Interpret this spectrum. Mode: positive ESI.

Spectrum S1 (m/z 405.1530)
dominant (60-100%) | 405.1525 [C21H25O8+ precursor]
minor (5-25%) | 197.1327 [C15H17+] 211.1118 [C15H15O+] 239.1433 [C17H19O+] 253.1232 [C17H17O2+] 267.1369 281.1198 299.1276 [C18H19O4+] 309.1489 [C20H21O3+] 313.1434 [C19H21O4+] 327.1225 [C19H19O5+] 327.1593 [C20H23O4+] 341.1748 345.1335 [C19H21O6+] 345.1669 355.1540 359.1491 [C20H23O6+] 359.1866 369.1696 373.1234 387.1371 387.1846
Annotation: Ion formula C21H25O8+; adduct and structure open. May be an in-source fragment. RT = 392 s

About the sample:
Source given for the study: environmental samples
MS platform: Q Exactive
Sample: method: C18 reverse phase, Q Exactive, positive ESI; setting: Station M; extract: solid phase extraction (PPL), methanol; material: dissolved organic matter from seawater (PPL extract)
Dataset: Lab ETNP 2017 and 2018
Repository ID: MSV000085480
